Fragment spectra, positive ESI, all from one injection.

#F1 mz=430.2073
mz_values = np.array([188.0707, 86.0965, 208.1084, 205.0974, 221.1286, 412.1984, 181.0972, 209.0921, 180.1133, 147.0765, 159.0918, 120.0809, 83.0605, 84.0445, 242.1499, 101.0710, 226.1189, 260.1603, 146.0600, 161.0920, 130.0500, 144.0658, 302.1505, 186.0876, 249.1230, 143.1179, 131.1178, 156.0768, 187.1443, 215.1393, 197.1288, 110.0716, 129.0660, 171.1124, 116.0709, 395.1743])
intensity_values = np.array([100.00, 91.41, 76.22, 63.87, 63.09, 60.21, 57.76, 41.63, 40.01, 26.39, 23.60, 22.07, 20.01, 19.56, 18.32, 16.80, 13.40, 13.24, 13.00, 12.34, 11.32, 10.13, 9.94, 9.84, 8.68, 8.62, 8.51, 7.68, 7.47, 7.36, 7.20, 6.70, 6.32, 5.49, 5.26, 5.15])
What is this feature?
C21H28N5O5+; most likely C21H27N5O5 as [M+H]+. No structure assigned. Class: Carboxylic acids and derivatives. Confidence 1.00. tR 2.1 min.
Peak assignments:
  412.1984 C21H26N5O4+ (H2O lost)
  302.1505 C16H20N3O3+ (C5H8N2O2 lost)
  260.1603 C11H22N3O4+ (C10H6N2O lost)
  249.1230 C13H17N2O3+ (C8H11N3O2 lost)
  242.1499 C11H20N3O3+ (C10H8N2O2 lost)
  226.1189 C10H16N3O3+
  221.1286 C12H17N2O2+
  215.1393 C10H19N2O3+
  209.0921 C10H13N2O3+
  208.1084 C10H14N3O2+
  205.0974 C11H13N2O2+
  197.1288 C10H17N2O2+
  188.0707 C11H10NO2+
  187.1443 C9H19N2O2+
  186.0876 C7H12N3O3+
  181.0972 C9H13N2O2+
  180.1133 C9H14N3O+
  171.1124 C8H15N2O2+
  161.0920 C6H13N2O3+
  159.0918 C10H11N2+
  156.0768 C6H10N3O2+
  147.0765 C5H11N2O3+
  146.0600 C9H8NO+
  144.0658 C6H10NO3+
  143.1179 C7H15N2O+
  131.1178 C6H15N2O+
  130.0500 C5H8NO3+
  129.0660 C5H9N2O2+
  120.0809 C8H10N+
  116.0709 C5H10NO2+
  110.0716 C5H8N3+
  101.0710 C4H9N2O+
  86.0965 C5H12N+
  84.0445 C4H6NO+
  83.0605 C4H7N2+
Chance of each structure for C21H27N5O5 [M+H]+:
  NC(=O)CCC(N)C(=O)N1CCCC1C(=O)NC(Cc1c[nH]c2ccccc12)C(=O)O (49%)
  not listed (51%)

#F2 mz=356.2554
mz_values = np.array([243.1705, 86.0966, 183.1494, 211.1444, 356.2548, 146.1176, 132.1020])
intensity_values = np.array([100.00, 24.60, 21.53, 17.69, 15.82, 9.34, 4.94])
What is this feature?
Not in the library, but it fragments like diprotin A (CCC(C)C(N)C(=O)N1CCCC1C(=O)NC(C(=O)O)C(C)CC) offset by +14.0157 = +CH2. Formula C18H33N3O4, [M+H]+. The formula is firmer than the structure. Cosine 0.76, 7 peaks. tR 2.8 min.
Peak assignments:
  356.2548 C18H34N3O4+ (precursor)
  243.1705 C12H23N2O3+ (C6H11NO lost)
  211.1444 C11H19N2O2+ (C7H15NO2 lost)
  183.1494 C10H19N2O+ (C8H15NO3 lost)
  146.1176 C7H16NO2+
  132.1020 C6H14NO2+
  86.0966 C5H12N+

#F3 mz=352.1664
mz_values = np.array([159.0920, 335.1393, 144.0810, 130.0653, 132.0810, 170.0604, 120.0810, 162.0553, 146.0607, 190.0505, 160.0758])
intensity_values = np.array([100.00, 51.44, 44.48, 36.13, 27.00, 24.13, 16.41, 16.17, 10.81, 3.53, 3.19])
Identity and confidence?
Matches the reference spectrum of Trp-Phe. Formula C20H21N3O3, ion [M+H]+, structure NC(Cc1c[nH]c2ccccc12)C(=O)NC(Cc1ccccc1)C(=O)O. tR 2.7 min.
Peak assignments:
  335.1393 C20H19N2O3+ (NH3 lost)
  170.0604 C11H8NO+ (C9H14N2O2 lost)
  160.0758 C10H10NO+ (C10H12N2O2 lost)
  159.0920 C10H11N2+ tryptophan immonium
  146.0607 C9H8NO+
  144.0810 C10H10N+
  132.0810 C9H10N+ from *Cc1c[nH]c2ccccc12
  130.0653 C9H8N+ indolylmethyl (quinolinium)
  120.0810 C8H10N+ phenylalanine immonium

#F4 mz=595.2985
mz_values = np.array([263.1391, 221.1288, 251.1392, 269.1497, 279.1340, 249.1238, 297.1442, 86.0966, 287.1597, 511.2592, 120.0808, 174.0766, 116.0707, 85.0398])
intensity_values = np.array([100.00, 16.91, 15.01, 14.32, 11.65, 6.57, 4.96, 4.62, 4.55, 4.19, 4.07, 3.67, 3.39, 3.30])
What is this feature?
Not annotated. tR 2.7 min.

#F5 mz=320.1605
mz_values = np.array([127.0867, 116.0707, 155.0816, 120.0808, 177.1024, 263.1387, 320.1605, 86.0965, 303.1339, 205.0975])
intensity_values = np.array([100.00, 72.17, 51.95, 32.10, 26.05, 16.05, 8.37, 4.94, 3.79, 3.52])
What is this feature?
The ion is C16H22N3O4+. Possibly formed in the source. Confidence 1.00. tR 2.0 min.
Peak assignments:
  320.1605 C16H22N3O4+ (precursor)
  263.1387 C14H19N2O3+ (C2H3NO lost)
  177.1024 C10H13N2O+ (C6H9NO3 lost)
  155.0816 C7H11N2O2+ (C9H11NO2 lost)
  127.0867 C6H11N2O+ (C10H11NO3 lost)
  120.0808 C8H10N+
  116.0707 C5H10NO2+
  86.0965 C5H12N+

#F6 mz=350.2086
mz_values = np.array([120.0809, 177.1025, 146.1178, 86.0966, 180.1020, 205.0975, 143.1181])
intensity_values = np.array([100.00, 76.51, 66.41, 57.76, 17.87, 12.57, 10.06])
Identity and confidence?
C18H28N3O4+; most likely C18H27N3O4 as [M+H]+. No structure assigned. Confidence 0.98. tR 3.0 min.
Peak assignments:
  205.0975 C11H13N2O2+ (C7H15NO2 lost)
  180.1020 C10H14NO2+ (C8H14N2O2 lost)
  177.1025 C10H13N2O+ (C8H15NO3 lost)
  146.1178 C7H16NO2+
  143.1181 C7H15N2O+
  120.0809 C8H10N+
  86.0966 C5H12N+

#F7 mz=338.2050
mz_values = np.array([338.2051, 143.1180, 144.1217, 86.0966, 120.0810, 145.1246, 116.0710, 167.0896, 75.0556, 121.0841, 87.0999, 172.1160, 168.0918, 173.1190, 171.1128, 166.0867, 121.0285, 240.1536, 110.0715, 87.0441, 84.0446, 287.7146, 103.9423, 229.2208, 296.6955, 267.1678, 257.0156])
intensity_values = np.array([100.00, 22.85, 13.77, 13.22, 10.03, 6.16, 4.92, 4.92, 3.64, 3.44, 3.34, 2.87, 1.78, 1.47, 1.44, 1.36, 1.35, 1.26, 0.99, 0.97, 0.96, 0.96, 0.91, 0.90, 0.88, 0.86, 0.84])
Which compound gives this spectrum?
C15H29N3NaO4+; most likely C15H29N3O4 as [M+Na]+. No structure assigned. Another ion of the same compound would help confirm this. Confidence 0.92. tR 2.5 min.
Peak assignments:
  338.2051 C15H29N3NaO4+ (precursor)
  171.1128 C8H15N2O2+ (C7H14NNaO2 lost)
  166.0867 C9H12NO2+ (C6H17N2NaO2 lost)
  143.1180 C7H15N2O+ (C8H14NNaO3 lost)
  121.0285 C7H5O2+
  120.0810 C8H10N+
  116.0710 C5H10NO2+
  110.0715 C5H8N3+
  87.0441 C4H7O2+
  86.0966 C5H12N+
  84.0446 C4H6NO+
  75.0556 C2H7N2O+

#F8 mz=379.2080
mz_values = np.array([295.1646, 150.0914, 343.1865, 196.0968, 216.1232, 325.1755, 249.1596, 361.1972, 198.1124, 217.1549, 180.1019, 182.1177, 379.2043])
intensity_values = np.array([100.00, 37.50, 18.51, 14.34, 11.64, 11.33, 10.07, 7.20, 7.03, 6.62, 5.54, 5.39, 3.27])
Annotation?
C16H31N2O8+; most likely C16H30N2O8 as [M+H]+. No structure assigned. Confidence 0.99. tR 0.5 min.
Peak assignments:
  379.2043 C16H31N2O8+ (precursor)
  361.1972 C16H29N2O7+ (H2O lost)
  343.1865 C16H27N2O6+ (2 H2O lost)
  325.1755 C16H25N2O5+ (3 H2O lost)
  295.1646 C15H23N2O4+ (CH8O4 lost)
  249.1596 C14H21N2O2+ (C2H10O6 lost)
  217.1549 C10H21N2O3+ (C6H10O5 lost)
  216.1232 C10H18NO4+ (C6H13NO4 lost)
  198.1124 C10H16NO3+ (C6H15NO5 lost)
  196.0968 C10H14NO3+ (C6H17NO5 lost)
  182.1177 C10H16NO2+ (C6H15NO6 lost)
  180.1019 C10H14NO2+ (C6H17NO6 lost)
  150.0914 C9H12NO+
Chance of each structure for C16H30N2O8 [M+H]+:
  CC(C)C(NC(=O)C(NCC(=O)C(O)C(O)C(O)CO)C(C)C)C(=O)O (in silico) (15%)
  CC(C)C(NC(=O)C(NCC1(O)OCC(O)C(O)C1O)C(C)C)C(=O)O (in silico) (4%)
  not listed (81%)

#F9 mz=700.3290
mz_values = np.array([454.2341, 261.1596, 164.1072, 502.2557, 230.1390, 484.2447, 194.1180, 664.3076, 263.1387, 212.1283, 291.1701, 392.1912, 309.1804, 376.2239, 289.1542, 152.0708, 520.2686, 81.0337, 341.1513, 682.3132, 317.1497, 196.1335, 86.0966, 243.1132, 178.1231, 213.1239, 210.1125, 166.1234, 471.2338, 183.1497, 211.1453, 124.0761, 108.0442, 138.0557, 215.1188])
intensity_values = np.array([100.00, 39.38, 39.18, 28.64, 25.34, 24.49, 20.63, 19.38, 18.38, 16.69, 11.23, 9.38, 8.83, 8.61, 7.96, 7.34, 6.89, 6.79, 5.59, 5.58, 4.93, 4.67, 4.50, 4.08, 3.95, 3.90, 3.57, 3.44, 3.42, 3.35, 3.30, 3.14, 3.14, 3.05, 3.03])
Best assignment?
Unassigned. tR 2.5 min.

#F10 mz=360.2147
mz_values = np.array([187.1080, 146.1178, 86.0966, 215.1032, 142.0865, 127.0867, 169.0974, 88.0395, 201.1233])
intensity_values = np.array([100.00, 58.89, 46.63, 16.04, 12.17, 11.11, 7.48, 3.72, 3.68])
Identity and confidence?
C16H30N3O6+; most likely C16H29N3O6 as [M+H]+. No structure assigned. Class: Polypeptides. Confidence 0.97. tR 2.5 min.
Peak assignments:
  215.1032 C9H15N2O4+ (C7H15NO2 lost)
  187.1080 C8H15N2O3+ (C8H15NO3 lost)
  169.0974 C8H13N2O2+ (C8H17NO4 lost)
  146.1178 C7H16NO2+
  142.0865 C7H12NO2+
  127.0867 C6H11N2O+
  86.0966 C5H12N+

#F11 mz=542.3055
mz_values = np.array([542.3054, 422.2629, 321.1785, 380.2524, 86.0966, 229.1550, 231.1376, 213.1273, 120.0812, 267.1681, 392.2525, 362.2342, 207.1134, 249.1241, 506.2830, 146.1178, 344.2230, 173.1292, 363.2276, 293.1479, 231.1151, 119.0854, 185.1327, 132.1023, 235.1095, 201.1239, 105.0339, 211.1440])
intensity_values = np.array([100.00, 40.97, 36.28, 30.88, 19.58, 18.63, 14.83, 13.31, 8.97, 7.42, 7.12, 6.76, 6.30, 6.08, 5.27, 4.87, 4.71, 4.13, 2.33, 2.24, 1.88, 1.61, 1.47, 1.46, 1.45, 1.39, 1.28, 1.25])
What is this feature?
The ion is C24H45N3NaO9+. Confidence 0.95. tR 3.0 min.
Peak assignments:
  542.3054 C24H45N3NaO9+ (precursor)
  380.2524 C18H35N3NaO4+ (C6H10O5 lost)
  362.2342 C21H32NO4+ (C3H13N2NaO5 lost)
  344.2230 C21H30NO3+ (C3H15N2NaO6 lost)
  321.1785 C15H26N2NaO4+
  293.1479 C13H22N2NaO4+
  267.1681 C12H24N2NaO3+
  231.1376 C15H19O2+
  229.1550 C11H21N2O3+
  213.1273 C15H17O+
  146.1178 C7H16NO2+
  120.0812 C8H10N+
  86.0966 C5H12N+

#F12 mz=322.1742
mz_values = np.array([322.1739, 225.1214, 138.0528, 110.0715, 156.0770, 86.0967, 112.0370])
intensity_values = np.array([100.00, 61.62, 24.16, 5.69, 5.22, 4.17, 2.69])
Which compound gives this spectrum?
C14H25N3NaO4+; most likely C14H25N3O4 as [M+Na]+. No structure assigned. Confidence 0.97. tR 1.7 min.
Peak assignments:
  322.1739 C14H25N3NaO4+ (precursor)
  225.1214 C9H18N2NaO3+ (C5H7NO lost)
  156.0770 C6H10N3O2+ (C8H15NaO2 lost)
  138.0528 C5H9NNaO2+ (C9H16N2O2 lost)
  112.0370 C3H7NNaO2+
  110.0715 C5H8N3+
  86.0967 C5H12N+
Chance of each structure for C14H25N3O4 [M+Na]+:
  Ala-Leu-Pro, CC(C)CC(NC(=O)C(C)N)C(=O)N1CCCC1C(=O)O (7%)
  Ala-Ile-Pro, CCC(C)C(NC(=O)C(C)N)C(=O)N1CCCC1C(=O)O (5%)
  not listed (88%)

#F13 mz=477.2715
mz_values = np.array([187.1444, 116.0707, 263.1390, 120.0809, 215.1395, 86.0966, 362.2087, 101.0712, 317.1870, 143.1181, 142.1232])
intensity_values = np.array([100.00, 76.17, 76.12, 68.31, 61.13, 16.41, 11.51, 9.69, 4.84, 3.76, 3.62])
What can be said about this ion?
C24H37N4O6+; most likely C24H36N4O6 as [M+H]+. No structure assigned. Class: Polypeptides. Confidence 0.96. tR 2.6 min.
Peak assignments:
  362.2087 C19H28N3O4+ (C5H9NO2 lost)
  317.1870 C18H25N2O3+ (C6H12N2O3 lost)
  263.1390 C14H19N2O3+
  215.1395 C10H19N2O3+
  187.1444 C9H19N2O2+
  120.0809 C8H10N+
  116.0707 C5H10NO2+
  101.0712 C4H9N2O+
  86.0966 C5H12N+
Chance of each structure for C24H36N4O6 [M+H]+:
  CCC(C)C(NC(=O)C(N)C(C)O)C(=O)NC(Cc1ccccc1)C(=O)N1CCCC1C(=O)O (in silico) (13%)
  CC(C)CC(NC(=O)C(N)C(C)O)C(=O)NC(Cc1ccccc1)C(=O)N1CCCC1C(=O)O (in silico) (8%)
  not listed (79%)

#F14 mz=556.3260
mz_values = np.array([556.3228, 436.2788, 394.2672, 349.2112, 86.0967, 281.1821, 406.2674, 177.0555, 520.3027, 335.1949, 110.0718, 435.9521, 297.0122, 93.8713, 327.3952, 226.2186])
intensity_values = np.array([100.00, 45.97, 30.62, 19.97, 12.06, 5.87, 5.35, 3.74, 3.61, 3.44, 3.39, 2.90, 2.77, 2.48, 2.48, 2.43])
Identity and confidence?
No annotation. tR 3.1 min.

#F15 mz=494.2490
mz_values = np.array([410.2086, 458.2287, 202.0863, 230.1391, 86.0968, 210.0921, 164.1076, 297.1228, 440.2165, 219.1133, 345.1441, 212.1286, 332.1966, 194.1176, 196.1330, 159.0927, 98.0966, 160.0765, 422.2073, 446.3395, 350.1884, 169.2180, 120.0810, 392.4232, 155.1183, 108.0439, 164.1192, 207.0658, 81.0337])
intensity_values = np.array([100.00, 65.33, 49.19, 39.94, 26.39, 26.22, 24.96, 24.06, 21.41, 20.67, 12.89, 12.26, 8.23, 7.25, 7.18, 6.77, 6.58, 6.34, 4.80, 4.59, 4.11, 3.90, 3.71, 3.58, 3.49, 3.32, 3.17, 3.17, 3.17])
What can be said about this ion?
C24H36N3O8+; most likely C24H35N3O8 as [M+H]+. No structure assigned. Confidence 0.98. tR 2.9 min.
Peak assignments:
  458.2287 C24H32N3O6+ (2 H2O lost)
  440.2165 C24H30N3O5+ (3 H2O lost)
  422.2073 C24H28N3O4+ (H8O4 lost)
  410.2086 C23H28N3O4+ (CH8O4 lost)
  345.1441 C18H21N2O5+ (C6H15NO3 lost)
  332.1966 C18H26N3O3+ (C6H10O5 lost)
  297.1228 C14H19NO6+•
  230.1391 C11H20NO4+
  219.1133 C12H15N2O2+
  212.1286 C11H18NO3+
  210.0921 C14H12NO+
  202.0863 C12H12NO2+
  196.1330 C11H18NO2+
  194.1176 C11H16NO2+
  164.1076 C10H14NO+
  160.0765 C10H10NO+
  159.0927 C10H11N2+
  98.0966 C6H12N+
  86.0968 C5H12N+
Chance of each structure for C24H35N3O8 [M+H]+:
  COC(=O)C(Cc1c[nH]c2ccccc12)NC(=O)C(CC(C)C)NCC(=O)C(O)C(O)C(O)CO (in silico) (9%)
  CCC(C)C(NCC(=O)C(O)C(O)C(O)CO)C(=O)NC(Cc1c[nH]c2ccccc12)C(=O)OC (in silico) (3%)
  not listed (88%)

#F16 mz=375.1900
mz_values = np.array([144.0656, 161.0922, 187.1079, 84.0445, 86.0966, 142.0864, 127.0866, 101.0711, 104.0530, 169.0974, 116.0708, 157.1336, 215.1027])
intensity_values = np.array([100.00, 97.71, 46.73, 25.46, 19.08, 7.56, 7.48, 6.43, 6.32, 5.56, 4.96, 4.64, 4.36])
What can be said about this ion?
C15H27N4O7+; most likely C15H26N4O7 as [M+H]+. No structure assigned. Confidence 0.99. tR 0.7 min.
Peak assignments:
  215.1027 C9H15N2O4+ (C6H12N2O3 lost)
  187.1079 C8H15N2O3+ (C7H12N2O4 lost)
  169.0974 C8H13N2O2+
  161.0922 C6H13N2O3+
  157.1336 C8H17N2O+
  144.0656 C6H10NO3+
  142.0864 C7H12NO2+
  127.0866 C6H11N2O+
  116.0708 C5H10NO2+
  101.0711 C4H9N2O+
  86.0966 C5H12N+
  84.0445 C4H6NO+

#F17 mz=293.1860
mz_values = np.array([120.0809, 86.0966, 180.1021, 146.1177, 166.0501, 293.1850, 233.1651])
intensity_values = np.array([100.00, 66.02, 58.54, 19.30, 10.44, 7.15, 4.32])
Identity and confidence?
The ion is C16H25N2O3+. Class: Carboxylic acids and derivatives. Confidence 1.00. tR 2.8 min.
Peak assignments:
  293.1850 C16H25N2O3+ (precursor)
  233.1651 C14H21N2O+ (C2H4O2 lost)
  180.1021 C10H14NO2+ (C6H11NO lost)
  166.0501 C8H8NO3+ (C8H17N lost)
  146.1177 C7H16NO2+ (C9H9NO lost)
  120.0809 C8H10N+ (C8H15NO3 lost)
  86.0966 C5H12N+

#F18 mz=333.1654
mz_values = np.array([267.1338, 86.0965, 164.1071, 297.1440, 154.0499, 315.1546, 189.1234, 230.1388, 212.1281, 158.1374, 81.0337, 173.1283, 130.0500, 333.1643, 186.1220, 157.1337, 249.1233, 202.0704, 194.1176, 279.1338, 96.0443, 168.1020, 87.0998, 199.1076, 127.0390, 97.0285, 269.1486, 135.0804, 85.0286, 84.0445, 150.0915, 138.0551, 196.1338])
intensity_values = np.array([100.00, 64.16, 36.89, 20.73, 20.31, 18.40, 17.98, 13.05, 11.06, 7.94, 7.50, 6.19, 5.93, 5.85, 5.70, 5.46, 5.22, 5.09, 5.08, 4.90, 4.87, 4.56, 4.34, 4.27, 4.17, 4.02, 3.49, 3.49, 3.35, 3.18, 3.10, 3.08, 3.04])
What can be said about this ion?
The ion is C14H25N2O7+. Class: Carboxylic acids and derivatives. Confidence 0.99. tR 0.5 min.
Peak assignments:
  333.1643 C14H25N2O7+ (precursor)
  315.1546 C14H23N2O6+ (H2O lost)
  297.1440 C14H21N2O5+ (2 H2O lost)
  279.1338 C14H19N2O4+ (3 H2O lost)
  267.1338 C13H19N2O4+ (CH6O3 lost)
  249.1233 C13H17N2O3+ (CH8O4 lost)
  230.1388 C11H20NO4+ (C3H5NO3 lost)
  212.1281 C11H18NO3+ (C3H7NO4 lost)
  202.0704 C8H12NO5+ (C6H13NO2 lost)
  199.1076 C9H15N2O3+ (C5H10O4 lost)
  194.1176 C11H16NO2+ (C3H9NO5 lost)
  189.1234 C8H17N2O3+ (C6H8O4 lost)
  173.1283 C8H17N2O2+ (C6H8O5 lost)
  168.1020 C9H14NO2+ (C5H11NO5 lost)
  164.1071 C10H14NO+ (C4H11NO6 lost)
  157.1337 C8H17N2O+ (C6H8O6 lost)
  154.0499 C7H8NO3+ (C7H17NO4 lost)
  130.0500 C5H8NO3+
  127.0390 C6H7O3+
  97.0285 C5H5O2+
  96.0443 C5H6NO+
  86.0965 C5H12N+
  81.0337 C5H5O+

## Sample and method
Organism or sample type: Zea mays, Bacillus subtilis
MS platform: Q-Exactive
Preparation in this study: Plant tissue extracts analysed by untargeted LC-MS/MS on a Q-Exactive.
Material: seed
Time: time point T3
Dataset: Corn Time Laps II
